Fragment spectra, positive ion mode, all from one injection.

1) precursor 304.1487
70.0654 = 37% "C4H8N+",
72.0810 = 30% "C4H10N+",
84.0808 = 39% "C5H10N+",
110.0712 = 100% "C5H8N3+",
114.0549 = 26% "C5H8NO2+",
116.0705 = 28% "C5H10NO2+",
175.1193 = 32%,
185.0919 = 84% "C8H13N2O3+",
222.0250 = 26%,
286.1389 = 26% "C12H20N3O5+ (H2O lost)"
Assignment: C12H22N3O6+; most likely C12H21N3O6 as [M+H]+. No structure assigned. (p = 0.92). RT 0.4 min.

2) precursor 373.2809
70.0654 = 26% "C4H8N+",
84.0809 = 43% "C5H10N+",
86.0965 = 100% "C5H12N+",
124.0392 = 17%,
129.1022 = 41% "C6H13N2O+",
130.0863 = 39% "C6H12NO2+",
147.1127 = 58% "C6H15N2O2+",
198.0760 = 36%,
199.1804 = 37% "C11H23N2O+",
373.2806 = 20% "C18H37N4O4+ precursor"
Assignment: C18H36N4O4, [M+H]+: isoleucylisoleucyllysine or an isomer (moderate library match). N(C(=O)C(NC(=O)C(N)C(C)CC)C(C)CC)C(CCCCN)C(=O)O. Belongs to Polypeptides. RT 0.4 min.

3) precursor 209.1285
70.0654 = 25% "C4H8N+",
84.0444 = 8% "C4H6NO+",
84.0809 = 7% "C5H10N+",
87.0440 = 6% "C4H7O2+",
150.0549 = 10% "C8H8NO2+ (C3H9N lost)",
162.0546 = 5%,
164.0701 = 7% "C9H10NO2+ (C2H7N lost)",
181.0969 = 12% "C9H13N2O2+ (C2H4 lost)",
182.0809 = 8%,
209.1283 = 100% "C11H17N2O2+ precursor"
Assignment: Ion formula C11H17N2O2+; adduct and structure open. (p = 0.92). RT 0.5 min.

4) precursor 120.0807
79.0542 = 1%,
91.0541 = 4% "C7H7+ (CH3N lost)",
93.0697 = 11% "C7H9+ (HCN lost)",
95.0489 = 1%,
103.0540 = 35% "C8H7+ (NH3 lost)",
104.0572 = 1%,
118.0650 = 1%,
120.0805 = 100% "C8H10N+ precursor"
Assignment: Ion formula C8H10N+; adduct and structure open. (p = 1.00). RT 0.5 min.

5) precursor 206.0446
72.0810 = 8%,
84.0808 = 12%,
107.0491 = 7% "C7H7O+ (C3HNO3 lost)",
110.0712 = 11%,
120.0808 = 10%,
134.0597 = 11% "C8H8NO+ (C2O3 lost)",
160.0409 = 8%,
162.0549 = 100% "C9H8NO2+ (CO2 lost)",
188.0341 = 31% "C10H6NO3+ (H2O lost)",
206.0452 = 10% "C10H8NO4+ precursor"
Assignment: C10H8NO4+; most likely C10H7NO4 as [M+H]+. No structure assigned. (p = 0.91). RT 0.5 min.

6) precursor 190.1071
60.0812 = 34% "C3H10N+",
72.0810 = 32% "C4H10N+",
84.0808 = 100% "C5H10N+",
86.0965 = 53% "C5H12N+",
103.0542 = 35%,
126.0913 = 53% "C7H12NO+ (CH2O2 + H2O lost)",
130.0862 = 52% "C6H12NO2+ (C2H4O2 lost)",
144.1021 = 62% "C7H14NO2+ (CH2O2 lost)",
144.1382 = 99%,
190.1062 = 36% "C8H16NO4+ precursor"
Assignment: Ion formula C8H16NO4+; adduct and structure open. (p = 1.00). RT 0.5 min.

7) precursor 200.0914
70.0654 = 26% "C4H8N+",
72.0810 = 40% "C4H10N+",
86.0965 = 89% "C5H12N+",
122.0600 = 48% "C7H8NO+ (C2H6O3 lost)",
136.0757 = 50% "C8H10NO+ (CH2O2 + H2O lost)",
140.0705 = 100% "C7H10NO2+ (C2H4O2 lost)",
154.0862 = 72% "C8H12NO2+ (CH2O2 lost)",
173.1285 = 25%,
182.0811 = 85% "C9H12NO3+ (H2O lost)",
200.0914 = 76% "C9H14NO4+ precursor"
Assignment: C9H14NO4+; most likely C9H13NO4 as [M+H]+. No structure assigned. (p = 0.73). RT 0.5 min.

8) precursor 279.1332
70.0654 = 100% "C4H8N+",
72.0809 = 11% "C4H10N+",
84.0809 = 65% "C5H10N+",
86.0966 = 9% "C5H12N+",
120.0807 = 42% "C8H10N+",
132.0655 = 36% "C5H10NO3+",
150.0580 = 12%,
176.0705 = 21% "C10H10NO2+",
235.1076 = 9% "C12H15N2O3+ (C2H4O lost)",
279.1337 = 31% "C14H19N2O4+ precursor"
Assignment: Ion formula C14H19N2O4+; adduct and structure open. Another ion of the same compound would help confirm this. (p = 0.95). RT 0.5 min.

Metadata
Organism: Homo sapiens
MS platform: Q Exactive
Preparation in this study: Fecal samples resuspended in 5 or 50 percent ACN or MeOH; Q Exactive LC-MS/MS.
Sample metadata: extract: 50% methanol; material: feces
Project: Fecal characterization test dataset
Tags: feces
